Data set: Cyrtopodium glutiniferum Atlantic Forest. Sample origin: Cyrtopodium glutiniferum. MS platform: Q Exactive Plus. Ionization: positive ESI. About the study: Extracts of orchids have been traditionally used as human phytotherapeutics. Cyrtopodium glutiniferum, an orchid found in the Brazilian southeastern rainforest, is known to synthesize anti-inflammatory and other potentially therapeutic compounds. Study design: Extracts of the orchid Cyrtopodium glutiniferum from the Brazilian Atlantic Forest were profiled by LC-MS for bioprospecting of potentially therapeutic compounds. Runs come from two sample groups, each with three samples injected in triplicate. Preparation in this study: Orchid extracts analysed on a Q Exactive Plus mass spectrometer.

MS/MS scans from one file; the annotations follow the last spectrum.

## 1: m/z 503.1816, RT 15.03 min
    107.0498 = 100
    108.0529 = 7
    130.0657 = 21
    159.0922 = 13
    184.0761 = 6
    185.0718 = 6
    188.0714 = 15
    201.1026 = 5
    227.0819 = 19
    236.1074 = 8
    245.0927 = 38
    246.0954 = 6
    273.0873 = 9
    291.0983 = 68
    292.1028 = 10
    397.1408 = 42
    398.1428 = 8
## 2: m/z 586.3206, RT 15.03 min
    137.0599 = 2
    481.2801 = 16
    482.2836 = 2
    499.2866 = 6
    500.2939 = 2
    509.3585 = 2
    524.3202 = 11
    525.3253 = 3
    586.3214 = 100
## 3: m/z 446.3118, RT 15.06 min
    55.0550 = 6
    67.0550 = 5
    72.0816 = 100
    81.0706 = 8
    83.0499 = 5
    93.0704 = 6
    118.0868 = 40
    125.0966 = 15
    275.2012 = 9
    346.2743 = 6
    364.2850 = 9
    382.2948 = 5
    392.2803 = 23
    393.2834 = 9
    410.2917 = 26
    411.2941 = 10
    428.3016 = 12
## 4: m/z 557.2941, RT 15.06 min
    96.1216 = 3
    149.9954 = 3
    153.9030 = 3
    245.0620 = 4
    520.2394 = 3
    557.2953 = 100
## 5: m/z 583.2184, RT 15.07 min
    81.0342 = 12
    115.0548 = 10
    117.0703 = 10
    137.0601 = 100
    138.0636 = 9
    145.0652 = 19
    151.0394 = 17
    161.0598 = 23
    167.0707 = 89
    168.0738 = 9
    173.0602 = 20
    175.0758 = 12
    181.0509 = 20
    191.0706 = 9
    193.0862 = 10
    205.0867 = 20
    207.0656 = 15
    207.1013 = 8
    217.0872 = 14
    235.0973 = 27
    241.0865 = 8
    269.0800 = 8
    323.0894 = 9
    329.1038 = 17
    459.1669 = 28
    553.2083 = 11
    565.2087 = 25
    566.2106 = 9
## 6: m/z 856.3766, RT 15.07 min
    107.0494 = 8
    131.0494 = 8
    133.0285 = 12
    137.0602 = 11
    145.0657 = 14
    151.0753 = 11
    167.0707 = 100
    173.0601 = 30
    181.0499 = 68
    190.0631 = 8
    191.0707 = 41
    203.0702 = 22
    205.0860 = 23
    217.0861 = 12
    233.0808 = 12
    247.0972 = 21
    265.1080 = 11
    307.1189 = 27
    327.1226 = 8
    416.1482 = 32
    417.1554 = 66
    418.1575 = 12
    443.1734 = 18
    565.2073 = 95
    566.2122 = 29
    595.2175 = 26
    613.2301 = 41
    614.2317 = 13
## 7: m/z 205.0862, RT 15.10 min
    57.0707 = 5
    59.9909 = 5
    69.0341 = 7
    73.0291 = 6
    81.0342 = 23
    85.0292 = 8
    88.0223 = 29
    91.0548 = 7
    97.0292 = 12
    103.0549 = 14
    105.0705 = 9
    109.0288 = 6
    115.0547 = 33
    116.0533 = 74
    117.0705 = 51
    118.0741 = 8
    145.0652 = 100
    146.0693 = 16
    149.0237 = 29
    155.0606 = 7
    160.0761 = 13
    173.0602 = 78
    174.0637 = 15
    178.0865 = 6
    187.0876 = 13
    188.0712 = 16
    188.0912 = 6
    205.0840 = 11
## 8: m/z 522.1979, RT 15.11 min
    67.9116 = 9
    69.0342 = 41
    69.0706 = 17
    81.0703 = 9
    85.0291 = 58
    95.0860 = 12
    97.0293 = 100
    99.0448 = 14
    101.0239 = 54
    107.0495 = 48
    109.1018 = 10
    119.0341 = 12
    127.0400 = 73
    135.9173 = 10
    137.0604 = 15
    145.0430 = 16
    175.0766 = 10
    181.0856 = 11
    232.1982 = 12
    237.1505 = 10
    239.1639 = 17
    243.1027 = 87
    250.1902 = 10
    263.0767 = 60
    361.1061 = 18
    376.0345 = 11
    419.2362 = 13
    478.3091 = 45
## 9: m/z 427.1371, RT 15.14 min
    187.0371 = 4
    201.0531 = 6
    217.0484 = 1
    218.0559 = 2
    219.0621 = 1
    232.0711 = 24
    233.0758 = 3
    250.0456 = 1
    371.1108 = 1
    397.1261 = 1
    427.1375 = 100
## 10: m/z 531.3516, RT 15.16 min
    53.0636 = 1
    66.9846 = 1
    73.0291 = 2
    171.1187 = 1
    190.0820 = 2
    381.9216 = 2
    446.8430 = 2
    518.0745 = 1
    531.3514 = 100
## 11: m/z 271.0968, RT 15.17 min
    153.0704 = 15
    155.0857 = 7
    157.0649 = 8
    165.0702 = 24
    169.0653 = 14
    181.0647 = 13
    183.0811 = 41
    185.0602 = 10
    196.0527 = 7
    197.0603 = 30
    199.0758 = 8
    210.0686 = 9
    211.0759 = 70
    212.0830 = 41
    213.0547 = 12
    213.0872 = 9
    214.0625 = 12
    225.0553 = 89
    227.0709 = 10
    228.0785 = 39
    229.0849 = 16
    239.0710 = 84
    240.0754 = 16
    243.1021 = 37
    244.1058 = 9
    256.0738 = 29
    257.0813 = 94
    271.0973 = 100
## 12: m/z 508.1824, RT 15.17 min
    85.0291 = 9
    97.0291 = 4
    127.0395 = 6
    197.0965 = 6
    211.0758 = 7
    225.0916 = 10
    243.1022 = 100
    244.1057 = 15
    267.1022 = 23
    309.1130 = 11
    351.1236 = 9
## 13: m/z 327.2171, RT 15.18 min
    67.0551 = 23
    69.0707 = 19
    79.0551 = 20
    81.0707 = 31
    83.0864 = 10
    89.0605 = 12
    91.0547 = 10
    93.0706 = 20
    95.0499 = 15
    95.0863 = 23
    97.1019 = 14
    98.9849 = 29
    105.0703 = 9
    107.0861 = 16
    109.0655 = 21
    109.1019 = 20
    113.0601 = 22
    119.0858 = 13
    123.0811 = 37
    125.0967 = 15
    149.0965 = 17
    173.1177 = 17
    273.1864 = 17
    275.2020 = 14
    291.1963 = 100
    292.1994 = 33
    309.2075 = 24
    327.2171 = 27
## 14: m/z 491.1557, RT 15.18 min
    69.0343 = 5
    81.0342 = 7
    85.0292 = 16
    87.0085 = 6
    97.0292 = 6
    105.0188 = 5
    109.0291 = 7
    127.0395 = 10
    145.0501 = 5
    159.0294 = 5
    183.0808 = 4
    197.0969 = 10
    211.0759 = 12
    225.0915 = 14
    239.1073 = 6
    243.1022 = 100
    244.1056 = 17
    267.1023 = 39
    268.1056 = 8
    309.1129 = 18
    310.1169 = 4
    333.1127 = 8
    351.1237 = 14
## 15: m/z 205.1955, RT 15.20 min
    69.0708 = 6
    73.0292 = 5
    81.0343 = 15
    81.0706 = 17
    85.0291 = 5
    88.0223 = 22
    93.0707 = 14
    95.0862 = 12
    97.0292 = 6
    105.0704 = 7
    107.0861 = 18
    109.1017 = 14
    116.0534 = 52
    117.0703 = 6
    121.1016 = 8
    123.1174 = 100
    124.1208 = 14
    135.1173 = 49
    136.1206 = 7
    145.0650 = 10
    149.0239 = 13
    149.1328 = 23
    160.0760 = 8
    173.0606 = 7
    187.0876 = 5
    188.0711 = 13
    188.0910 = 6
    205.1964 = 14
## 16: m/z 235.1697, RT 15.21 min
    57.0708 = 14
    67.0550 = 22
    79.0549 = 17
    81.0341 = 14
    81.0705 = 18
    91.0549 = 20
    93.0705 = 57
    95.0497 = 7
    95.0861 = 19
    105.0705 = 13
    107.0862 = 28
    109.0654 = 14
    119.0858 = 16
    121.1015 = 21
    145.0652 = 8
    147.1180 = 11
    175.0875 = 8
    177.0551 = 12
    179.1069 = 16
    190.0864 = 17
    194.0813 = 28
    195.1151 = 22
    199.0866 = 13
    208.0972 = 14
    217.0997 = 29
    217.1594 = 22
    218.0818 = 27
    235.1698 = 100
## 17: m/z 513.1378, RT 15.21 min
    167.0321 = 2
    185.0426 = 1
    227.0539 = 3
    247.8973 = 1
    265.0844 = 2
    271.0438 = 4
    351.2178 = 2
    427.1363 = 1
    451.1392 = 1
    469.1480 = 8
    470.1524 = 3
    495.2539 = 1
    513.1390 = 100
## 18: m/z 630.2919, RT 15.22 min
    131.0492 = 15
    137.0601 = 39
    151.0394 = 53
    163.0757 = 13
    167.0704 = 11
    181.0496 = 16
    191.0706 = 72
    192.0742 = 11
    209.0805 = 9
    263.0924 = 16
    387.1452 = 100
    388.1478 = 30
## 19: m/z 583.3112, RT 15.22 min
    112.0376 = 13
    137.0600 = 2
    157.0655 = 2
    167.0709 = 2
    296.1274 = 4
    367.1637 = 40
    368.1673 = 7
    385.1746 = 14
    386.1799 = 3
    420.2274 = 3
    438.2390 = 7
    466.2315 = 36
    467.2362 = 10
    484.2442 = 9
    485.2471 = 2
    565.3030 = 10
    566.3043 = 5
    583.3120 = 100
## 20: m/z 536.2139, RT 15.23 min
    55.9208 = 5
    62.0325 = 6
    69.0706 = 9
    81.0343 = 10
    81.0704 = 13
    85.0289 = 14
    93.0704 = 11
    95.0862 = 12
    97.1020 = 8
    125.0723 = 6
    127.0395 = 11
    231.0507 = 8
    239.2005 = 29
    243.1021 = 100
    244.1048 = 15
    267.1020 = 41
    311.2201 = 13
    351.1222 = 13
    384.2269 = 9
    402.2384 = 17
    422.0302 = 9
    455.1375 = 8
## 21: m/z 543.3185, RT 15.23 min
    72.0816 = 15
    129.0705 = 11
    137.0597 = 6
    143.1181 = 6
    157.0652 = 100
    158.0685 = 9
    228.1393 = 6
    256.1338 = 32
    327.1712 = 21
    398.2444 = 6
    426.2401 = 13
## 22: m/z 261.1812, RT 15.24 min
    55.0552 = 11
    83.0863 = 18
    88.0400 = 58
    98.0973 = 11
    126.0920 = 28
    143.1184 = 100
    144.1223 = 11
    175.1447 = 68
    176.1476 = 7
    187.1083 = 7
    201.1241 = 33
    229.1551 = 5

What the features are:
1 (503.1816): Likely formula C28H26N2O7 ([M+H]+, ion C28H27N2O7+). Likely class: Carboxylic acids and derivatives.
Annotated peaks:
107.0498 = C7H7O+
130.0657 = C9H8N+
159.0922 = C10H11N2+
184.0761 = C12H10NO+
185.0718 = C11H9N2O+
188.0714 = C11H10NO2+
201.1026 = C12H13N2O+
227.0819 = C13H11N2O2+
236.1074 = C16H14NO+
245.0927 = C13H13N2O3+
291.0983 = C14H15N2O5+
397.1408 = C21H21N2O6+
2 (586.3206): No confident match or formula.
3 (446.3118): Likely formula C23H43NO7 ([M+H]+, ion C23H44NO7+).
Annotated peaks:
55.0550 = C4H7+
67.0550 = C5H7+
72.0816 = C4H10N+
81.0706 = C6H9+
83.0499 = C5H7O+
93.0704 = C7H9+
118.0868 = C5H12NO2+
125.0966 = C8H13O+
410.2917 = C23H40NO5+ (2 H2O lost)
4 (557.2941): No annotation.
5 (583.2184): Composition C31H35O11+; not identified further.
Annotated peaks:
81.0342 = C5H5O+
115.0548 = C9H7+
117.0703 = C9H9+
137.0601 = C8H9O2+
145.0652 = C10H9O+
151.0394 = C8H7O3+
161.0598 = C10H9O2+
167.0707 = C9H11O3+
173.0602 = C11H9O2+
175.0758 = C11H11O2+
181.0509 = C9H9O4+
191.0706 = C11H11O3+
193.0862 = C11H13O3+
205.0867 = C12H13O3+
207.0656 = C11H11O4+
217.0872 = C13H13O3+
235.0973 = C13H15O4+
241.0865 = C15H13O3+
329.1038 = C18H17O6+
459.1669 = C24H27O9+
553.2083 = C30H33O10+ (CH2O lost)
565.2087 = C31H33O10+ (H2O lost)
6 (856.3766): Likely formula C44H54O16 ([M+NH4]+, ion C44H58NO16+). Likely class: Furanoid lignans.
Annotated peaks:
107.0494 = C7H7O+
131.0494 = C9H7O+
133.0285 = C8H5O2+
137.0602 = C8H9O2+
145.0657 = C10H9O+
151.0753 = C9H11O2+
167.0707 = C9H11O3+
173.0601 = C11H9O2+
181.0499 = C9H9O4+
191.0707 = C11H11O3+
247.0972 = C14H15O4+
265.1080 = C14H17O5+
307.1189 = C16H19O6+
416.1482 = C22H24O8+•
417.1554 = C22H25O8+
443.1734 = C24H27O8+
613.2301 = C32H37O12+
7 (205.0862): Composition C12H13O3+; not identified further.
Annotated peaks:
57.0707 = C4H9+
69.0341 = C4H5O+
73.0291 = C3H5O2+
81.0342 = C5H5O+
85.0292 = C4H5O2+
91.0548 = C7H7+
97.0292 = C5H5O2+
103.0549 = C8H7+
105.0705 = C8H9+
109.0288 = C6H5O2+ (C6H8O lost)
115.0547 = C9H7+ (C3H6O3 lost)
117.0705 = C9H9+ (C3H4O3 lost)
145.0652 = C10H9O+ (C2H4O2 lost)
149.0237 = C8H5O3+ (C4H8 lost)
173.0602 = C11H9O2+ (CH4O lost)
8 (522.1979): Likely formula C25H28O11 ([M+NH4]+, ion C25H32NO11+). Likely class: Stilbenes.
Annotated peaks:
69.0342 = C4H5O+
69.0706 = C5H9+
81.0703 = C6H9+
85.0291 = C4H5O2+
95.0860 = C7H11+
97.0293 = C5H5O2+
99.0448 = C5H7O2+
101.0239 = C4H5O3+
107.0495 = C7H7O+
109.1018 = C8H13+
119.0341 = C4H7O4+
127.0400 = C6H7O3+
137.0604 = C8H9O2+
175.0766 = C11H11O2+
237.1505 = C14H21O3+
243.1027 = C15H15O3+
263.0767 = C10H15O8+
9 (427.1371): Likely formula C21H24O8 ([M+Na]+, ion C21H24NaO8+).
Possible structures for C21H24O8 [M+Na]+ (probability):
43% COc1cc(C(=O)C(CO)Oc2c(OC)cc(C=CCO)cc2OC)ccc1O
9% Nitidanin, COc1cc(C2Oc3cc(C=CCO)cc(OC)c3OC2CO)cc(OC)c1O
3% COc1cc(C=CCO)cc(OC)c1OC(CO)C(O)c1ccc2c(c1)OCO2 (in silico)
45% something else
Annotated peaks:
187.0371 = C9H8NaO3+
201.0531 = C10H10NaO3+
217.0484 = C10H10NaO4+
232.0711 = C11H13NaO4+•
427.1375 = C21H24NaO8+ (precursor)
10 (531.3516): Unassigned.
11 (271.0968): Composition C16H15O4+; not identified further. May be an in-source fragment.
Annotated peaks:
153.0704 = C12H9+
155.0857 = C12H11+
157.0649 = C11H9O+
165.0702 = C13H9+
169.0653 = C12H9O+
183.0811 = C13H11O+ (C3H4O3 lost)
185.0602 = C12H9O2+ (C4H6O2 lost)
197.0603 = C13H9O2+ (C3H6O2 lost)
199.0758 = C13H11O2+ (C3H4O2 lost)
210.0686 = C14H10O2+•
211.0759 = C14H11O2+ (C2H4O2 lost)
225.0553 = C14H9O3+ (C2H6O lost)
227.0709 = C14H11O3+ (C2H4O lost)
228.0785 = C14H12O3+•
239.0710 = C15H11O3+ (CH4O lost)
243.1021 = C15H15O3+ (CO lost)
256.0738 = C15H12O4+•
257.0813 = C15H13O4+ (CH2 lost)
271.0973 = C16H15O4+ (precursor)
12 (508.1824): Likely formula C24H26O11 ([M+NH4]+, ion C24H30NO11+).
Annotated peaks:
85.0291 = C4H5O2+
97.0291 = C5H5O2+
127.0395 = C6H7O3+
197.0965 = C14H13O+
211.0758 = C14H11O2+
225.0916 = C15H13O2+
243.1022 = C15H15O3+
267.1022 = C17H15O3+
309.1130 = C19H17O4+
351.1236 = C21H19O5+
13 (327.2171): Composition C18H31O5+; not identified further.
Annotated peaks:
67.0551 = C5H7+
69.0707 = C5H9+
79.0551 = C6H7+
81.0707 = C6H9+
83.0864 = C6H11+
91.0547 = C7H7+
93.0706 = C7H9+
95.0499 = C6H7O+
95.0863 = C7H11+
97.1019 = C7H13+
105.0703 = C8H9+
107.0861 = C8H11+
109.0655 = C7H9O+
109.1019 = C8H13+
113.0601 = C6H9O2+
119.0858 = C9H11+
123.0811 = C8H11O+
125.0967 = C8H13O+
149.0965 = C10H13O+
173.1177 = C9H17O3+
273.1864 = C18H25O2+ (3 H2O lost)
291.1963 = C18H27O3+ (2 H2O lost)
309.2075 = C18H29O4+ (H2O lost)
327.2171 = C18H31O5+ (precursor)
14 (491.1557): Likely formula C24H26O11 ([M+H]+, ion C24H27O11+).
Annotated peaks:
69.0343 = C4H5O+
81.0342 = C5H5O+
85.0292 = C4H5O2+
87.0085 = C3H3O3+
97.0292 = C5H5O2+
105.0188 = C3H5O4+
109.0291 = C6H5O2+
127.0395 = C6H7O3+
145.0501 = C6H9O4+
159.0294 = C6H7O5+
183.0808 = C13H11O+
197.0969 = C14H13O+
211.0759 = C14H11O2+
225.0915 = C15H13O2+
239.1073 = C16H15O2+
243.1022 = C15H15O3+
267.1023 = C17H15O3+
309.1129 = C19H17O4+
351.1237 = C21H19O5+
15 (205.1955): Composition C15H25+; not identified further.
Annotated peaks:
69.0708 = C5H9+
81.0706 = C6H9+
93.0707 = C7H9+
95.0862 = C7H11+
105.0704 = C8H9+
107.0861 = C8H11+ (C7H14 lost)
109.1017 = C8H13+ (C7H12 lost)
121.1016 = C9H13+ (C6H12 lost)
123.1174 = C9H15+ (C6H10 lost)
135.1173 = C10H15+ (C5H10 lost)
149.1328 = C11H17+ (C4H8 lost)
205.1964 = C15H25+ (precursor)
16 (235.1697): Composition C15H23O2+; not identified further.
Annotated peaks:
57.0708 = C4H9+
67.0550 = C5H7+
79.0549 = C6H7+
81.0341 = C5H5O+
81.0705 = C6H9+
91.0549 = C7H7+
93.0705 = C7H9+
95.0497 = C6H7O+
95.0861 = C7H11+
105.0705 = C8H9+
107.0862 = C8H11+
109.0654 = C7H9O+
119.0858 = C9H11+
121.1015 = C9H13+
147.1180 = C11H15+ (C4H8O2 lost)
179.1069 = C11H15O2+ (C4H8 lost)
217.1594 = C15H21O+ (H2O lost)
235.1698 = C15H23O2+ (precursor)
17 (513.1378): Likely formula C24H26O11 ([M+Na]+, ion C24H26NaO11+).
Annotated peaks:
167.0321 = C6H8NaO4+
185.0426 = C6H10NaO5+
227.0539 = C8H12NaO6+
265.0844 = C15H14NaO3+
271.0438 = C9H12NaO8+
451.1392 = C23H24NaO8+ (CH2O3 lost)
469.1480 = C23H26NaO9+ (CO2 lost)
513.1390 = C24H26NaO11+ (precursor)
18 (630.2919): Likely formula C33H40O11 ([M+NH4]+, ion C33H44NO11+).
Annotated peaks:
131.0492 = C9H7O+
137.0601 = C8H9O2+
151.0394 = C8H7O3+
163.0757 = C10H11O2+
167.0704 = C9H11O3+
181.0496 = C9H9O4+
191.0706 = C11H11O3+
263.0924 = C14H15O5+
387.1452 = C21H23O7+
19 (583.3112): Likely formula C29H44N4O7 ([M+Na]+, ion C29H44N4NaO7+).
Possible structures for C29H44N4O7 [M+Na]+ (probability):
30% Aspergillipeptide J, CC(=O)NC(Cc1ccc(O)c(CC=C(C)C)c1)C(=O)NC(C)C(=O)NC(C(=O)NC(C(=O)O)C(C)C)C(C)C
8% CC(NC(=O)C(NC(=O)CC(O)C=Cc1ccccc1)C(C)C)C(=O)NC(C(=O)NC(C(=O)O)C(C)C)C(C)C (in silico)
62% something else
Annotated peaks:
112.0376 = C3H7NNaO2+
137.0600 = C8H9O2+
157.0655 = C11H9O+
167.0709 = C9H11O3+
296.1274 = C16H19NNaO3+
420.2274 = C23H31N3NaO3+
438.2390 = C23H33N3NaO4+
484.2442 = C24H35N3NaO6+ (C5H9NO lost)
565.3030 = C29H42N4NaO6+ (H2O lost)
583.3120 = C29H44N4NaO7+ (precursor)
20 (536.2139): Likely formula C26H30O11 ([M+NH4]+, ion C26H34NO11+).
Annotated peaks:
69.0706 = C5H9+
81.0343 = C5H5O+
81.0704 = C6H9+
85.0289 = C4H5O2+
93.0704 = C7H9+
95.0862 = C7H11+
97.1020 = C7H13+
127.0395 = C6H7O3+
231.0507 = C9H11O7+
243.1021 = C15H15O3+
455.1375 = C24H23O9+ (C2H11NO2 lost)
21 (543.3185): Likely formula C29H42N4O6 ([M+H]+, ion C29H43N4O6+).
Possible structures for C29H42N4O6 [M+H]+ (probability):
19% Arthroamide, CC1NC(=O)C(C(C)C)NC(=O)CC(C=Cc2ccccc2)OC(=O)C(C(C)C)NC(=O)C(C(C)C)NC1=O
8% CC(NC(=O)C(NC(=O)C=CC=Cc1ccccc1)C(C)C)C(=O)NC(C(=O)NC(C(=O)O)C(C)C)C(C)C (in silico)
73% something else
Annotated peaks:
72.0816 = C4H10N+
129.0705 = C10H9+
137.0597 = C8H9O2+
143.1181 = C7H15N2O+
157.0652 = C11H9O+
228.1393 = C15H18NO+
256.1338 = C16H18NO2+
327.1712 = C19H23N2O3+
426.2401 = C24H32N3O4+
22 (261.1812): Likely formula C12H24N2O4 ([M+H]+, ion C12H25N2O4+). Likely class: Carboxylic acids and derivatives.
Annotated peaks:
55.0552 = C4H7+
83.0863 = C6H11+
88.0400 = C3H6NO2+
98.0973 = C6H12N+
126.0920 = C7H12NO+
143.1184 = C7H15N2O+
175.1447 = C8H19N2O2+ (C4H6O2 lost)
187.1083 = C8H15N2O3+ (C4H10O lost)
201.1241 = C9H17N2O3+ (C3H8O lost)
229.1551 = C11H21N2O3+ (CH4O lost)
